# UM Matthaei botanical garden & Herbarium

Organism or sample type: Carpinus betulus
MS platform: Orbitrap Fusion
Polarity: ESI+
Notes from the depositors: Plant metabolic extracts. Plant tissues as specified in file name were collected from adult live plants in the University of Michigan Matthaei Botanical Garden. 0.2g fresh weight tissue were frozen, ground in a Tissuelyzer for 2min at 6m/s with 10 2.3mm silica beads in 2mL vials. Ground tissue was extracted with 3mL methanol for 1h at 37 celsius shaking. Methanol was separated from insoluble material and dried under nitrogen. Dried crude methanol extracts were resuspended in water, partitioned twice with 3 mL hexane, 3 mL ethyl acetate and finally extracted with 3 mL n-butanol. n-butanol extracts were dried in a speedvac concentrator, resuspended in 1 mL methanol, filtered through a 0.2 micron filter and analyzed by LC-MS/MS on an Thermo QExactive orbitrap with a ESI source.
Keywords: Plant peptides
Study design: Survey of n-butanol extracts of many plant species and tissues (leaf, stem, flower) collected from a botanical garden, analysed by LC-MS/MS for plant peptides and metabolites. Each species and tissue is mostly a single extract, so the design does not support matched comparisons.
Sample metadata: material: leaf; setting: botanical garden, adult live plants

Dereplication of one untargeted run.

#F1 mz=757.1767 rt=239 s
137.0233 ... 13 C7H5O3+
139.0392 ... 24 C7H7O3+
163.0393 ... 14 C9H7O3+
179.0340 ... 100 C9H7O4+
247.0605 ... 16 C13H11O5+
289.0708 ... 71 C15H13O6+
301.0714 ... 15 C16H13O6+
339.0499 ... 23 C18H11O7+
407.0764 ... 17 C22H15O8+
425.0865 ... 18 C22H17O9+
437.0867 ... 24 C23H17O9+
449.0873 ... 66 C24H17O9+
467.0980 ... 26 C24H19O10+
571.1251 ... 13 C31H23O11+
Annotation?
C39H33O16+; most likely C39H32O16 as [M+H]+. No structure assigned. Class: Flavonoids. (p = 0.98)

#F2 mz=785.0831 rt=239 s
81.0341 ... 18 C5H5O+
109.0288 ... 17 C6H5O2+
127.0391 ... 10
203.0339 ... 6 C11H7O4+
221.0083 ... 15
247.0235 ... 7 C12H7O6+
249.0395 ... 13 C12H9O6+
275.0187 ... 15 C13H7O7+
277.0344 ... 100 C13H9O7+
293.0291 ... 10 C13H9O8+
303.0137 ... 86
321.0243 ... 27 C14H9O9+
339.0348 ... 20 C14H11O10+
785.0843 ... 6 C34H25O22+ precursor
Best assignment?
The ion is C34H25O22+. Class: Tannins. (p = 1.00)

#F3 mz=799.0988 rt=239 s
81.0341 ... 12 C5H5O+
109.0288 ... 18 C6H5O2+
127.0391 ... 6
221.0083 ... 9
235.0239 ... 14 C11H7O6+
253.0339 ... 6 C11H9O7+
275.0187 ... 15 C13H7O7+
277.0344 ... 100 C13H9O7+
289.0345 ... 6 C14H9O7+
303.0137 ... 75
307.0449 ... 8 C14H11O8+
321.0237 ... 5 C14H9O9+
335.0396 ... 9 C15H11O9+
353.0503 ... 8 C15H13O10+
What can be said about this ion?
C35H27O22+; most likely C35H26O22 as [M+H]+. No structure assigned. Class: Tannins. (p = 0.81)

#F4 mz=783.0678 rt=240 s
109.0287 ... 7 C6H5O2+
127.0391 ... 7
235.0239 ... 4 C11H7O6+
275.0184 ... 7 C13H7O7+
277.0344 ... 100 C13H9O7+
300.9987 ... 3
303.0136 ... 93
319.0090 ... 9
321.0234 ... 4
337.0189 ... 44 C14H9O10+
407.0250 ... 4
445.0419 ... 3
463.0508 ... 17 C20H15O13+
783.0673 ... 71 C34H23O22+ precursor
What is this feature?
C34H23O22+; most likely C34H22O22 as [M+H]+. No structure assigned. Class: Tannins. (p = 0.72)

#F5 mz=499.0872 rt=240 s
139.0391 ... 20 C7H7O3+
153.0184 ... 2
181.0496 ... 17 C9H9O4+
319.0449 ... 100 C15H11O8+
329.0293 ... 9 C16H9O8+
371.0396 ... 2
389.0499 ... 5 C18H13O10+
499.0865 ... 5 C24H19O12+ precursor
What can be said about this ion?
C24H19O12+; most likely C24H18O12 as [M+H]+. No structure assigned. (p = 0.98)

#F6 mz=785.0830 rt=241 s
69.0342 ... 6 C4H5O+
81.0341 ... 20 C5H5O+
109.0288 ... 19 C6H5O2+
127.0392 ... 9
221.0082 ... 16
231.0287 ... 6 C12H7O5+
247.0240 ... 7 C12H7O6+
249.0396 ... 13 C12H9O6+
275.0188 ... 15 C13H7O7+
277.0344 ... 100 C13H9O7+
293.0291 ... 9 C13H9O8+
303.0136 ... 91
321.0242 ... 28 C14H9O9+
339.0349 ... 22 C14H11O10+
Which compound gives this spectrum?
The ion is C34H25O22+. Class: Tannins. (p = 1.00)

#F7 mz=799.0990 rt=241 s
69.0342 ... 4 C4H5O+
81.0341 ... 12 C5H5O+
109.0288 ... 16 C6H5O2+
127.0391 ... 5
221.0081 ... 9
235.0236 ... 13 C11H7O6+
253.0342 ... 6 C11H9O7+
275.0187 ... 15 C13H7O7+
277.0344 ... 100 C13H9O7+
289.0342 ... 6 C14H9O7+
303.0136 ... 64
307.0450 ... 8 C14H11O8+
335.0395 ... 10 C15H11O9+
353.0502 ... 7 C15H13O10+
Identity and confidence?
C35H27O22+; most likely C35H26O22 as [M+H]+. No structure assigned. Class: Tannins. (p = 0.81)

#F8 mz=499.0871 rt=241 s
139.0391 ... 20 C7H7O3+
181.0496 ... 16 C9H9O4+
319.0448 ... 100 C15H11O8+
329.0294 ... 5 C16H9O8+
371.0402 ... 2
389.0503 ... 5 C18H13O10+
499.0873 ... 6 C24H19O12+ precursor
What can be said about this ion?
The ion is C24H19O12+. (p = 1.00)

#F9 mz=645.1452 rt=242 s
71.0498 ... 16 C4H7O+
85.0290 ... 17 C4H5O2+
129.0548 ... 7 C6H9O3+
139.0390 ... 9 C7H7O3+
181.0496 ... 13 C9H9O4+
319.0448 ... 100 C15H11O8+
389.0502 ... 6 C18H13O10+
483.0945 ... 2
499.0874 ... 35 C24H19O12+
Annotation?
Best ion formula, uncertain: C30H29O16+. (p = 0.51)

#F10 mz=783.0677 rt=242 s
109.0287 ... 8 C6H5O2+
127.0392 ... 6
235.0242 ... 5 C11H7O6+
275.0189 ... 5 C13H7O7+
277.0344 ... 95 C13H9O7+
300.9978 ... 4
303.0136 ... 100
319.0083 ... 9
321.0226 ... 4
337.0190 ... 45 C14H9O10+
407.0238 ... 4
447.0569 ... 4
463.0514 ... 15 C20H15O13+
783.0673 ... 70 C34H23O22+ precursor
Identity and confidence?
C34H23O22+; most likely C34H22O22 as [M+H]+. No structure assigned. Class: Tannins. (p = 0.72)

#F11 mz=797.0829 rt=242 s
127.0389 ... 3
235.0243 ... 5 C11H7O6+
275.0182 ... 4
276.0266 ... 3
277.0343 ... 97 C13H9O7+
289.0344 ... 3
291.0135 ... 3
303.0135 ... 100
305.0282 ... 4
319.0086 ... 8
333.0238 ... 10 C15H9O9+
351.0345 ... 45 C15H11O10+
477.0669 ... 13 C21H17O13+
797.0821 ... 39 C35H25O22+ precursor
What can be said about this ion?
The ion is C35H25O22+. Class: Tannins. (p = 0.96)

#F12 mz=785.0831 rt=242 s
69.0342 ... 6 C4H5O+
81.0341 ... 20 C5H5O+
109.0288 ... 19 C6H5O2+
127.0393 ... 9
203.0344 ... 6 C11H7O4+
221.0084 ... 15
247.0236 ... 7 C12H7O6+
249.0396 ... 13 C12H9O6+
275.0187 ... 13 C13H7O7+
277.0344 ... 100 C13H9O7+
293.0295 ... 9 C13H9O8+
303.0136 ... 84
321.0242 ... 27 C14H9O9+
339.0348 ... 21 C14H11O10+
What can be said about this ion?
The ion is C34H25O22+. Class: Tannins. (p = 1.00)

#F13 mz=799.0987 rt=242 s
81.0341 ... 13 C5H5O+
109.0288 ... 16 C6H5O2+
127.0392 ... 6
221.0081 ... 8
235.0239 ... 15 C11H7O6+
253.0341 ... 7 C11H9O7+
275.0186 ... 15 C13H7O7+
277.0344 ... 100 C13H9O7+
289.0343 ... 6 C14H9O7+
303.0136 ... 67
307.0447 ... 9 C14H11O8+
321.0242 ... 5 C14H9O9+
335.0399 ... 9 C15H11O9+
353.0501 ... 6 C15H13O10+
What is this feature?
C35H27O22+; most likely C35H26O22 as [M+H]+. No structure assigned. Class: Tannins. (p = 0.81)

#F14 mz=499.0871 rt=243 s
139.0390 ... 20 C7H7O3+
181.0495 ... 16 C9H9O4+
319.0449 ... 100 C15H11O8+
329.0292 ... 7 C16H9O8+
371.0403 ... 3
389.0502 ... 5 C18H13O10+
499.0878 ... 6 C24H19O12+ precursor
Which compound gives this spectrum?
The ion is C24H19O12+. (p = 1.00)

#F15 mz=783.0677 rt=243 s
109.0287 ... 7 C6H5O2+
127.0392 ... 6
235.0241 ... 4 C11H7O6+
275.0186 ... 5 C13H7O7+
276.0263 ... 4
277.0343 ... 99 C13H9O7+
300.9993 ... 4
303.0135 ... 100
319.0083 ... 10
321.0246 ... 4
337.0188 ... 47 C14H9O10+
429.0451 ... 3
463.0504 ... 15 C20H15O13+
783.0671 ... 71 C34H23O22+ precursor
Identity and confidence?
C34H23O22+; most likely C34H22O22 as [M+H]+. No structure assigned. Class: Tannins. (p = 0.71)

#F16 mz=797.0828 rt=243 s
127.0388 ... 4
235.0241 ... 6 C11H7O6+
273.0031 ... 3
275.0182 ... 5 C13H7O7+
277.0343 ... 100 C13H9O7+
289.0338 ... 4
303.0136 ... 96
305.0293 ... 3
319.0084 ... 8
333.0239 ... 12 C15H9O9+
351.0346 ... 43 C15H11O10+
429.0465 ... 3
477.0666 ... 14 C21H17O13+
797.0823 ... 42 C35H25O22+ precursor
Which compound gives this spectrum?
The ion is C35H25O22+. Class: Tannins. (p = 0.96)

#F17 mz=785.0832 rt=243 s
81.0341 ... 21 C5H5O+
109.0288 ... 18 C6H5O2+
127.0393 ... 8
203.0339 ... 6 C11H7O4+
221.0083 ... 16
231.0287 ... 6 C12H7O5+
247.0237 ... 7 C12H7O6+
249.0394 ... 13 C12H9O6+
275.0187 ... 15 C13H7O7+
277.0344 ... 100 C13H9O7+
293.0288 ... 9 C13H9O8+
303.0136 ... 85
321.0239 ... 28 C14H9O9+
339.0346 ... 22 C14H11O10+
Best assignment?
The ion is C34H25O22+. Class: Tannins. (p = 1.00)

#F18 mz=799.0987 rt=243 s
81.0341 ... 14 C5H5O+
109.0287 ... 15 C6H5O2+
127.0391 ... 5
221.0081 ... 9
235.0237 ... 18 C11H7O6+
253.0341 ... 9 C11H9O7+
275.0187 ... 15 C13H7O7+
277.0343 ... 100 C13H9O7+
289.0342 ... 5 C14H9O7+
303.0135 ... 70
307.0449 ... 9 C14H11O8+
321.0239 ... 6 C14H9O9+
335.0399 ... 12 C15H11O9+
353.0500 ... 6 C15H13O10+
Best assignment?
C35H27O22+; most likely C35H26O22 as [M+H]+. No structure assigned. Class: Tannins. (p = 0.81)

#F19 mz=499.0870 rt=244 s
139.0391 ... 20 C7H7O3+
153.0182 ... 4
181.0496 ... 15 C9H9O4+
319.0449 ... 100 C15H11O8+
329.0290 ... 7 C16H9O8+
371.0405 ... 2
389.0506 ... 5 C18H13O10+
499.0870 ... 5 C24H19O12+ precursor
What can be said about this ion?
The ion is C24H19O12+. (p = 1.00)

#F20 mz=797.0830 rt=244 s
127.0391 ... 4
235.0233 ... 4 C11H7O6+
273.0033 ... 3
275.0187 ... 5 C13H7O7+
277.0343 ... 96 C13H9O7+
289.0347 ... 4
303.0135 ... 100
305.0294 ... 4 C14H9O8+
319.0089 ... 7
321.0230 ... 3
333.0244 ... 12 C15H9O9+
351.0347 ... 43 C15H11O10+
477.0667 ... 13 C21H17O13+
797.0826 ... 44 C35H25O22+ precursor
Annotation?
The ion is C35H25O22+. Class: Tannins. (p = 0.96)

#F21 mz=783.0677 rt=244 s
109.0288 ... 7 C6H5O2+
127.0392 ... 7
235.0239 ... 5 C11H7O6+
275.0180 ... 7 C13H7O7+
277.0344 ... 97 C13H9O7+
291.0132 ... 3
300.9991 ... 4
303.0136 ... 100
319.0095 ... 8
321.0230 ... 4
337.0190 ... 49 C14H9O10+
445.0387 ... 4
463.0506 ... 15 C20H15O13+
783.0672 ... 70 C34H23O22+ precursor
Best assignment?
C34H23O22+; most likely C34H22O22 as [M+H]+. No structure assigned. Class: Tannins. (p = 0.71)

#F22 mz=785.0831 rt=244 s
69.0342 ... 6 C4H5O+
81.0341 ... 19 C5H5O+
109.0288 ... 18 C6H5O2+
127.0392 ... 10
221.0085 ... 16
231.0287 ... 5 C12H7O5+
247.0234 ... 7 C12H7O6+
249.0396 ... 11 C12H9O6+
275.0187 ... 14 C13H7O7+
277.0344 ... 100 C13H9O7+
293.0292 ... 9 C13H9O8+
303.0136 ... 82
321.0243 ... 26 C14H9O9+
339.0347 ... 19 C14H11O10+
Which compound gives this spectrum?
The ion is C34H25O22+. Class: Tannins. (p = 1.00)

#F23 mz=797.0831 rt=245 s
235.0234 ... 5 C11H7O6+
273.0025 ... 4
275.0187 ... 5 C13H7O7+
276.0266 ... 4
277.0344 ... 96 C13H9O7+
303.0137 ... 100
305.0303 ... 4 C14H9O8+
319.0090 ... 8
333.0248 ... 13 C15H9O9+
351.0347 ... 47 C15H11O10+
410.1865 ... 5
411.1888 ... 4
477.0667 ... 16 C21H17O13+
797.0821 ... 48 C35H25O22+ precursor
Which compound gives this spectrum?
The ion is C35H25O22+. Class: Tannins. (p = 0.96)

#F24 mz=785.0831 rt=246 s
69.0342 ... 6 C4H5O+
81.0341 ... 18 C5H5O+
109.0288 ... 18 C6H5O2+
127.0392 ... 10
203.0341 ... 6 C11H7O4+
221.0082 ... 17
247.0239 ... 7 C12H7O6+
249.0395 ... 11 C12H9O6+
275.0187 ... 17 C13H7O7+
277.0344 ... 100 C13H9O7+
293.0293 ... 10 C13H9O8+
303.0137 ... 82
321.0243 ... 24 C14H9O9+
339.0348 ... 20 C14H11O10+
Identity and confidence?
The ion is C34H25O22+. Class: Tannins. (p = 1.00)

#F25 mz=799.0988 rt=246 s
81.0341 ... 14 C5H5O+
109.0288 ... 18 C6H5O2+
127.0392 ... 5
221.0080 ... 7
235.0238 ... 19 C11H7O6+
247.0241 ... 5 C12H7O6+
253.0341 ... 10 C11H9O7+
275.0188 ... 15 C13H7O7+
277.0344 ... 100 C13H9O7+
289.0340 ... 5 C14H9O7+
303.0136 ... 62
307.0446 ... 12 C14H11O8+
335.0398 ... 12 C15H11O9+
353.0511 ... 6 C15H13O10+
Which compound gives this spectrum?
C35H27O22+; most likely C35H26O22 as [M+H]+. No structure assigned. Class: Tannins. (p = 0.81)

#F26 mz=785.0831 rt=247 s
69.0342 ... 6 C4H5O+
81.0341 ... 18 C5H5O+
109.0287 ... 18 C6H5O2+
127.0392 ... 9
203.0340 ... 6 C11H7O4+
221.0082 ... 18
247.0238 ... 7 C12H7O6+
249.0396 ... 10 C12H9O6+
275.0187 ... 17 C13H7O7+
277.0343 ... 100 C13H9O7+
293.0289 ... 9 C13H9O8+
303.0135 ... 82
321.0240 ... 24 C14H9O9+
339.0346 ... 19 C14H11O10+
Identity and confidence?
The ion is C34H25O22+. Class: Tannins. (p = 1.00)

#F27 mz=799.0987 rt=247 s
81.0341 ... 13 C5H5O+
109.0288 ... 17 C6H5O2+
221.0083 ... 7
235.0238 ... 21 C11H7O6+
247.0242 ... 5 C12H7O6+
253.0339 ... 9 C11H9O7+
275.0188 ... 14 C13H7O7+
277.0344 ... 100 C13H9O7+
289.0341 ... 5 C14H9O7+
303.0137 ... 69
307.0447 ... 13 C14H11O8+
321.0240 ... 5 C14H9O9+
335.0398 ... 12 C15H11O9+
353.0495 ... 6 C15H13O10+
What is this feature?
The ion is C35H27O22+. Class: Tannins. (p = 0.99)

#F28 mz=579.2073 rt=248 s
123.0444 ... 21 C7H7O2+
127.0391 ... 44
139.0392 ... 19 C7H7O3+
163.0390 ... 14 C9H7O3+
167.0704 ... 87 C9H11O3+
181.0498 ... 17 C9H9O4+
233.0806 ... 24 C13H13O4+
235.0964 ... 17 C13H15O4+
275.0546 ... 15 C14H11O6+
287.0550 ... 26 C15H11O6+
387.1437 ... 62 C21H23O7+
409.0912 ... 22
417.1540 ... 34 C22H25O8+
579.2076 ... 100 C28H35O13+ precursor
Best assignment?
The ion is C28H35O13+. (p = 0.98)

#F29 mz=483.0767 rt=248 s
81.0341 ... 57 C5H5O+
85.0291 ... 21 C4H5O2+
109.0288 ... 70 C6H5O2+
127.0392 ... 36
221.0082 ... 100
247.0233 ... 23 C12H7O6+
249.0393 ... 45 C12H9O6+
275.0193 ... 36 C13H7O7+
293.0290 ... 27 C13H9O8+
303.0501 ... 31 C15H11O7+
319.0449 ... 51 C15H11O8+
321.0220 ... 80
339.0350 ... 70 C14H11O10+
483.0781 ... 93 C20H19O14+ precursor
Annotation?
The ion is C20H19O14+. (p = 0.99)

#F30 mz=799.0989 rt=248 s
81.0341 ... 16 C5H5O+
109.0288 ... 17 C6H5O2+
127.0392 ... 5
221.0081 ... 8
235.0237 ... 19 C11H7O6+
253.0342 ... 11 C11H9O7+
275.0188 ... 12 C13H7O7+
277.0344 ... 100 C13H9O7+
289.0338 ... 5 C14H9O7+
303.0136 ... 68
307.0447 ... 13 C14H11O8+
321.0234 ... 5 C14H9O9+
335.0399 ... 12 C15H11O9+
353.0498 ... 7 C15H13O10+
What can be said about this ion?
C35H27O22+; most likely C35H26O22 as [M+H]+. No structure assigned. Class: Tannins. (p = 0.81)

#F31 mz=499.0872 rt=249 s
139.0391 ... 22 C7H7O3+
153.0184 ... 3
181.0496 ... 19 C9H9O4+
319.0449 ... 100 C15H11O8+
329.0293 ... 14 C16H9O8+
389.0497 ... 3
Identity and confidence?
C24H19O12+; most likely C24H18O12 as [M+H]+. No structure assigned. (p = 0.98)

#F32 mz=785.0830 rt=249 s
69.0342 ... 6 C4H5O+
81.0341 ... 19 C5H5O+
109.0288 ... 17 C6H5O2+
127.0392 ... 9
221.0083 ... 17
247.0240 ... 7 C12H7O6+
249.0393 ... 9 C12H9O6+
259.0238 ... 5 C13H7O6+
275.0188 ... 16 C13H7O7+
277.0345 ... 100 C13H9O7+
293.0292 ... 9 C13H9O8+
303.0137 ... 80
321.0243 ... 20 C14H9O9+
339.0347 ... 18 C14H11O10+
Identity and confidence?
The ion is C34H25O22+. Class: Tannins. (p = 1.00)

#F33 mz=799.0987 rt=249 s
81.0341 ... 15 C5H5O+
109.0288 ... 17 C6H5O2+
127.0391 ... 8
221.0080 ... 8
235.0239 ... 18 C11H7O6+
253.0339 ... 8 C11H9O7+
275.0188 ... 16 C13H7O7+
277.0345 ... 100 C13H9O7+
289.0349 ... 7 C14H9O7+
303.0138 ... 72
307.0451 ... 11 C14H11O8+
321.0240 ... 6 C14H9O9+
335.0397 ... 11 C15H11O9+
353.0509 ... 6 C15H13O10+
Best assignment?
C35H27O22+; most likely C35H26O22 as [M+H]+. No structure assigned. Class: Tannins. (p = 0.81)
